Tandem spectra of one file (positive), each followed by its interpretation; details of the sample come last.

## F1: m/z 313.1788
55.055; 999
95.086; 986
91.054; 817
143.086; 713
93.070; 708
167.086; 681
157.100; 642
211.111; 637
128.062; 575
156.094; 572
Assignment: Composition C20H25O3+; not identified further. Confidence 1.00. RT 8.2 min.
Peaks: 55.055 = C4H7+; 91.054 = C7H7+; 93.070 = C7H9+; 95.086 = C7H11+; 128.062 = C10H8+•; 143.086 = C11H11+; 156.094 = C12H12+•; 167.086 = C13H11+; 211.111 = C15H15O+

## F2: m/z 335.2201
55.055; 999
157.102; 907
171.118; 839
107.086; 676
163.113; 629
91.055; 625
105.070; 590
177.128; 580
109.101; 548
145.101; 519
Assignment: Ion C20H31O4+, likely [M+H]+ of C20H30O4; structure open. Confidence 0.92. RT 7.7 min.
Peaks: 55.055 = C4H7+; 91.055 = C7H7+; 105.070 = C8H9+; 107.086 = C8H11+; 109.101 = C8H13+; 145.101 = C11H13+; 163.113 = C11H15O+; 171.118 = C13H15+; 177.128 = C12H17O+

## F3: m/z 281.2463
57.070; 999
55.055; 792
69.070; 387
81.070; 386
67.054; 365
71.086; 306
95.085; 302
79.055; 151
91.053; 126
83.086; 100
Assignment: Composition C18H33O2+; not identified further. Likely class: Fatty Acyls. Confidence 1.00. RT 10.1 min.
Peaks: 55.055 = C4H7+; 57.070 = C4H9+; 67.054 = C5H7+; 69.070 = C5H9+; 71.086 = C5H11+; 79.055 = C6H7+; 81.070 = C6H9+; 83.086 = C6H11+; 95.085 = C7H11+

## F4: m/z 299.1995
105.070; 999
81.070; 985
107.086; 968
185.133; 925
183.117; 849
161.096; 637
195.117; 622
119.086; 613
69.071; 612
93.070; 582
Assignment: Composition C20H27O2+; not identified further. Confidence 1.00. RT 9.2 min.
Peaks: 69.071 = C5H9+; 81.070 = C6H9+; 93.070 = C7H9+; 105.070 = C8H9+; 107.086 = C8H11+; 119.086 = C9H11+; 161.096 = C11H13O+; 183.117 = C14H15+; 185.133 = C14H17+; 195.117 = C15H15+

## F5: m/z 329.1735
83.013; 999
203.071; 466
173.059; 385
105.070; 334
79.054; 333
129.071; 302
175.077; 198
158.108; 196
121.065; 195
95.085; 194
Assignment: Composition C20H25O4+; not identified further. Confidence 0.98. RT 9.7 min.
Peaks: 79.054 = C6H7+; 83.013 = C4H3O2+; 95.085 = C7H11+; 105.070 = C8H9+; 121.065 = C8H9O+; 158.108 = C12H14+•; 173.059 = C11H9O2+; 203.071 = C12H11O3+

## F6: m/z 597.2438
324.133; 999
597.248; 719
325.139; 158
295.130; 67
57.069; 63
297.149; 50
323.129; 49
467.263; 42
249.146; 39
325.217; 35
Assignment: Not annotated. RT 10.7 min.

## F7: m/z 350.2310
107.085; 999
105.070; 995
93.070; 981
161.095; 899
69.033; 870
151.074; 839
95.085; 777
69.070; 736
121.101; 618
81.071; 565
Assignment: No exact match. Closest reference: 9-hydroxy-1,4a-dimethyl-7-propan-2-yl-2,3,4,9,10,10a-hexahydrophenanthrene-1-carboxylic acid, CC(C)c1ccc2c(c1)C(O)CC1C(C)(C(=O)O)CCCC21C ([M+NH4]+ 334.2377), shifted by +15.9949 (+O). So [M+NH4]+ of C20H28O4. The scaffold is a hypothesis. RT 10.0 min.
Peaks: 69.070 = C5H9+; 81.071 = C6H9+; 93.070 = C7H9+; 95.085 = C7H11+; 105.070 = C8H9+; 107.085 = C8H11+; 121.101 = C9H13+; 161.095 = C11H13O+

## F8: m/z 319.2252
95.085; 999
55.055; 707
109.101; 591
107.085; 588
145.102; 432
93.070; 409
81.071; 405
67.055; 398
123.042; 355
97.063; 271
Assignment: Ion C20H31O3+, likely [M+H]+ of C20H30O3; structure open. Confidence 0.92. RT 10.2 min.
Peaks: 55.055 = C4H7+; 67.055 = C5H7+; 81.071 = C6H9+; 93.070 = C7H9+; 95.085 = C7H11+; 107.085 = C8H11+; 109.101 = C8H13+; 145.102 = C11H13+

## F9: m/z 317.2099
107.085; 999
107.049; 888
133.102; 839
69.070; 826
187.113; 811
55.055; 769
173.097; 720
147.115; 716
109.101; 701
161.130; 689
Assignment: Composition C20H29O3+; not identified further. Confidence 1.00. RT 11.7 min.
Peaks: 55.055 = C4H7+; 69.070 = C5H9+; 107.049 = C7H7O+; 107.085 = C8H11+; 109.101 = C8H13+; 133.102 = C10H13+; 173.097 = C12H13O+

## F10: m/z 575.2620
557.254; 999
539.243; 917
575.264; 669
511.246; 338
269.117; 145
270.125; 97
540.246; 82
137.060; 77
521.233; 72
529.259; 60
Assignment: Composition C34H39O8+; not identified further. Confidence 0.96. RT 9.1 min.
Peaks: 137.060 = C8H9O2+; 269.117 = C17H17O3+; 511.246 = C33H35O5+ (loss of CH2O2 + H2O); 521.233 = C34H33O5+ (loss of 3 H2O); 529.259 = C33H37O6+ (loss of CH2O2); 539.243 = C34H35O6+ (loss of 2 H2O); 557.254 = C34H37O7+ (loss of H2O); 575.264 = C34H39O8+ (precursor)

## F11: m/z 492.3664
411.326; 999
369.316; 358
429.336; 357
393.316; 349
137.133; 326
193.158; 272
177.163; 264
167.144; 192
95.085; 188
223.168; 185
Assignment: Ion C29H50NO5+, likely [M+NH4]+ of C29H46O5; structure open. Confidence 0.94. RT 12.1 min.
Peaks: 95.085 = C7H11+; 137.133 = C10H17+; 167.144 = C11H19O+; 177.163 = C13H21+; 193.158 = C13H21O+; 369.316 = C26H41O+; 393.316 = C28H41O+ (loss of CH9NO4); 411.326 = C28H43O2+ (loss of CH7NO3); 429.336 = C28H45O3+ (loss of CH5NO2)

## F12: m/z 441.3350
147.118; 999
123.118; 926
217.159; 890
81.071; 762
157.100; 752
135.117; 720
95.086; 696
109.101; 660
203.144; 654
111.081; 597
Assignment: Composition C29H45O3+; not identified further. Confidence 0.96. RT 11.2 min.
Peaks: 95.086 = C7H11+; 109.101 = C8H13+; 111.081 = C7H11O+; 123.118 = C9H15+; 135.117 = C10H15+; 147.118 = C11H15+; 157.100 = C12H13+; 203.144 = C14H19O+; 217.159 = C15H21O+

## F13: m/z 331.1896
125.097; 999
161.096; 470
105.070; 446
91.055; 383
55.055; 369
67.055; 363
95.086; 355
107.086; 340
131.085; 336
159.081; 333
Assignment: Ion C20H27O4+, likely [M+H]+ of C20H26O4; structure open. Confidence 0.84. RT 7.8 min.
Peaks: 55.055 = C4H7+; 67.055 = C5H7+; 91.055 = C7H7+; 95.086 = C7H11+; 105.070 = C8H9+; 107.086 = C8H11+; 125.097 = C8H13O+; 131.085 = C10H11+; 159.081 = C11H11O+; 161.096 = C11H13O+

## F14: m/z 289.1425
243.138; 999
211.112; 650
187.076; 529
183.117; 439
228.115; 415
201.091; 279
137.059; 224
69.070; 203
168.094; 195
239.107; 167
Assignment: Ion C17H21O4+, likely [M+H]+ of C17H20O4; structure open. Confidence 0.90. RT 6.8 min.
Peaks: 69.070 = C5H9+; 137.059 = C8H9O2+; 168.094 = C13H12+•; 183.117 = C14H15+; 187.076 = C12H11O2+; 201.091 = C13H13O2+ (loss of C4H8O2); 211.112 = C15H15O+ (loss of C2H6O3); 228.115 = C15H16O2+•; 239.107 = C16H15O2+ (loss of CH6O2); 243.138 = C16H19O2+ (loss of CH2O2)

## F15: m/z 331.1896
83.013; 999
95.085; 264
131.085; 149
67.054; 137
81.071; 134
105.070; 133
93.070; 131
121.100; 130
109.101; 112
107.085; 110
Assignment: Ion C20H27O4+, likely [M+H]+ of C20H26O4; structure open. Confidence 0.76. RT 9.1 min.
Peaks: 67.054 = C5H7+; 81.071 = C6H9+; 83.013 = C4H3O2+; 93.070 = C7H9+; 95.085 = C7H11+; 105.070 = C8H9+; 107.085 = C8H11+; 109.101 = C8H13+; 121.100 = C9H13+; 131.085 = C10H11+

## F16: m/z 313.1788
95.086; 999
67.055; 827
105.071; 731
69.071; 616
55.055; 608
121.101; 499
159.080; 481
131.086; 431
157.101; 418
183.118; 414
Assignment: Composition C20H25O3+; not identified further. Confidence 1.00. RT 7.8 min.
Peaks: 55.055 = C4H7+; 67.055 = C5H7+; 69.071 = C5H9+; 95.086 = C7H11+; 105.071 = C8H9+; 121.101 = C9H13+; 131.086 = C10H11+; 157.101 = C12H13+; 159.080 = C11H11O+; 183.118 = C14H15+

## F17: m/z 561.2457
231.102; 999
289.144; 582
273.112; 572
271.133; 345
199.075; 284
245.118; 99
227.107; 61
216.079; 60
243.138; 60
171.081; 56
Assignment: Not annotated. RT 10.4 min.

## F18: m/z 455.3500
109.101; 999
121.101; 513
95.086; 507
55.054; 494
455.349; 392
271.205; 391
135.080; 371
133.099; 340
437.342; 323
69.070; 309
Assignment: Composition C30H47O3+; not identified further. Confidence 1.00. RT 11.6 min.
Peaks: 55.054 = C4H7+; 69.070 = C5H9+; 95.086 = C7H11+; 109.101 = C8H13+; 121.101 = C9H13+; 135.080 = C9H11O+; 271.205 = C19H27O+; 437.342 = C30H45O2+ (loss of H2O); 455.349 = C30H47O3+ (precursor)

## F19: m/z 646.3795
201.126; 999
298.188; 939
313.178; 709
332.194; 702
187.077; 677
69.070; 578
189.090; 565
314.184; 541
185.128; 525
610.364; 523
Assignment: Not annotated. RT 12.2 min.

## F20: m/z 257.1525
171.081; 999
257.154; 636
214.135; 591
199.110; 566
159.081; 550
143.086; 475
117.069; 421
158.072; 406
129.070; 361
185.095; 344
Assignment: Composition C17H21O2+; not identified further. Confidence 0.96. RT 10.3 min.
Chance of each structure for C17H20O2 [M+H]+: 7-hydroxy-4-methyl-9a-propyl-2,9-dihydro-1H-fluoren-3-one, CCCC12CCC(=O)C(C)=C1c1ccc(O)cc1C2 0.07; CCC1=C2c3ccc(O)cc3CCC2(CC)CC1=O 0.04; COc1ccc2c(c1)CCC1=CC(=O)C(C)CC12C 0.03; other 0.86
Peaks: 117.069 = C9H9+; 129.070 = C10H9+; 143.086 = C11H11+; 158.072 = C11H10O+•; 159.081 = C11H11O+ (loss of C6H10O); 171.081 = C12H11O+ (loss of C5H10O); 214.135 = C15H18O+•; 257.154 = C17H21O2+ (precursor)

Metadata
Organism or sample type: Sandwithia guyanensis
MS platform: 6520 Quadrupole Time-of-Flight LC/MS
Preparation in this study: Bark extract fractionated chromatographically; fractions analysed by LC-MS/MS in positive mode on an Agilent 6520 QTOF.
Fraction: F9
Material: bark
Title: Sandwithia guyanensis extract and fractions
Tags: Sandwithia, Euphorbiaceae
Accession: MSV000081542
